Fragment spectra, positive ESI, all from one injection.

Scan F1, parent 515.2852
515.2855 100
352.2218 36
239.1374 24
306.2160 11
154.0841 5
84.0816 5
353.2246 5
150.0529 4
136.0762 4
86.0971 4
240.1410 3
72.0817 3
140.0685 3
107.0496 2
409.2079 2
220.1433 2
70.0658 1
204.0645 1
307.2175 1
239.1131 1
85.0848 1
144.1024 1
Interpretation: Likely formula C25H40N4O6 ([M+Na]+, ion C25H40N4NaO6+). Likely class: Polypeptides. tR 8.8 min.
Peak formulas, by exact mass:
72.0817 = C4H10N+
84.0816 = C5H10N+
86.0971 = C5H12N+
107.0496 = C7H7O+
136.0762 = C8H10NO+
140.0685 = C5H11NNaO2+
150.0529 = C6H9NNaO2+
220.1433 = C10H19N3NaO+
239.1374 = C10H20N2NaO3+
306.2160 = C15H29N3NaO2+
352.2218 = C16H31N3NaO4+
409.2079 = C17H30N4NaO6+
515.2855 = precursor

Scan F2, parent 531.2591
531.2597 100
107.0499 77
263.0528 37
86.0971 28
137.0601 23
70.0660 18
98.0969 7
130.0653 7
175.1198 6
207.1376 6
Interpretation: Likely formula C25H40N4O6 ([M+K]+, ion C25H40KN4O6+). Likely class: Polypeptides. Another ion of the same compound would help confirm this. tR 8.9 min.
Peak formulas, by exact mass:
70.0660 = C4H8N+
86.0971 = C5H12N+
98.0969 = C6H12N+
107.0499 = C7H7O+
130.0653 = C9H8N+
137.0601 = C8H9O2+
175.1198 = C6H15N4O2+
531.2597 = precursor

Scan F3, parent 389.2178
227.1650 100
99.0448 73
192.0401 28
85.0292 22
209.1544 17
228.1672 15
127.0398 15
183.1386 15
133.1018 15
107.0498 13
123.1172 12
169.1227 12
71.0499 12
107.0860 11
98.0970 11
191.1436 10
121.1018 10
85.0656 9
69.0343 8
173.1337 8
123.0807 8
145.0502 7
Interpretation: Likely formula C19H32O8 ([M+H]+, ion C19H33O8+). tR 8.9 min.
Peak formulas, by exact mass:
69.0343 = C4H5O+
71.0499 = C4H7O+
85.0292 = C4H5O2+
85.0656 = C5H9O+
99.0448 = C5H7O2+
107.0498 = C7H7O+
107.0860 = C8H11+
121.1018 = C9H13+
123.0807 = C8H11O+
123.1172 = C9H15+
127.0398 = C6H7O3+
133.1018 = C10H13+
145.0502 = C6H9O4+
169.1227 = C10H17O2+
173.1337 = C13H17+
183.1386 = C11H19O2+
191.1436 = C13H19O+
209.1544 = C13H21O2+
227.1650 = C13H23O3+

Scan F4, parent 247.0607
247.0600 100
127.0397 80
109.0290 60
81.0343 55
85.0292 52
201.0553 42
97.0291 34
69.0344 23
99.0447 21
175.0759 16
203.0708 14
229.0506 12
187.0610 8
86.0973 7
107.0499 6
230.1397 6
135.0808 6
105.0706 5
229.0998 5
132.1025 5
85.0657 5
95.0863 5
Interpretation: Ion formula C13H11O5+; adduct and structure open. tR 8.9 min.
Peak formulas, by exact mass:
69.0344 = C4H5O+
81.0343 = C5H5O+
85.0292 = C4H5O2+
97.0291 = C5H5O2+
99.0447 = C5H7O2+
107.0499 = C7H7O+
109.0290 = C6H5O2+
127.0397 = C6H7O3+
175.0759 = C11H11O2+
201.0553 = C12H9O3+
203.0708 = C12H11O3+
229.0506 = C13H9O4+
247.0600 = precursor

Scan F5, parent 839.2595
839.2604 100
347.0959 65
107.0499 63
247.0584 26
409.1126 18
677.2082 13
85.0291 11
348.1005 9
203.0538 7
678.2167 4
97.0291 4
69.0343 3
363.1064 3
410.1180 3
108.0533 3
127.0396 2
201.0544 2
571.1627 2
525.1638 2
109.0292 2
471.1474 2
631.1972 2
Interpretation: Likely formula C36H48O21 ([M+Na]+, ion C36H48NaO21+). Likely class: Organooxygen compounds. tR 8.9 min.
Peak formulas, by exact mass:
69.0343 = C4H5O+
85.0291 = C4H5O2+
97.0291 = C5H5O2+
107.0499 = C7H7O+
203.0538 = C6H12NaO6+
247.0584 = C11H12NaO5+
347.0959 = C12H20NaO10+
363.1064 = C16H20NaO8+
409.1126 = C17H22NaO10+
677.2082 = C30H38NaO16+
839.2604 = precursor

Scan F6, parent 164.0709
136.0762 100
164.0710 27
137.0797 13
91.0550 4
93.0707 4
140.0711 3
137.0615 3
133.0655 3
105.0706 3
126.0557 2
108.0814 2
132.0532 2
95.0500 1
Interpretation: Ion formula C9H10NO2+; adduct and structure open. tR 8.9 min.
Peak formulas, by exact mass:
136.0762 = C8H10NO+
164.0710 = precursor

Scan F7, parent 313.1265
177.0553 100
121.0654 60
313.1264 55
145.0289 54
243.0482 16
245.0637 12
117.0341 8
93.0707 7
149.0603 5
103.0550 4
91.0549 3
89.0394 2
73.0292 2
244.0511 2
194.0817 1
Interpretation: Likely formula C13H22O7 ([M+Na]+, ion C13H22NaO7+). Another ion of the same compound would help confirm this. tR 8.9 min.
Peak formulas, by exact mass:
93.0707 = C7H9+
117.0341 = C8H5O+
121.0654 = C8H9O+
145.0289 = C9H5O2+
149.0603 = C9H9O2+
177.0553 = C10H9O3+
243.0482 = C8H12NaO7+
245.0637 = C8H14NaO7+
313.1264 = precursor

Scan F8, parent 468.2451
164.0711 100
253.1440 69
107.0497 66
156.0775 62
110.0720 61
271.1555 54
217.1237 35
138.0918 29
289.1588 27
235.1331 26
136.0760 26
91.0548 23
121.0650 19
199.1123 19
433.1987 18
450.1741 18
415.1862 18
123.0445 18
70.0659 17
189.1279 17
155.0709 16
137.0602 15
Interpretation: Ion formula C20H38NO11+; adduct and structure open. tR 8.9 min.
Peak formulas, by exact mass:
91.0548 = C7H7+
107.0497 = C7H7O+
121.0650 = C8H9O+
123.0445 = C7H7O2+
137.0602 = C8H9O2+
155.0709 = C8H11O3+
164.0711 = C9H10NO2+
189.1279 = C13H17O+
199.1123 = C14H15O+
217.1237 = C14H17O2+
253.1440 = C14H21O4+
271.1555 = C14H23O5+

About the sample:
Organism or sample type: Cyrtopodium glutiniferum
Acquired on: Q Exactive Plus
Preparation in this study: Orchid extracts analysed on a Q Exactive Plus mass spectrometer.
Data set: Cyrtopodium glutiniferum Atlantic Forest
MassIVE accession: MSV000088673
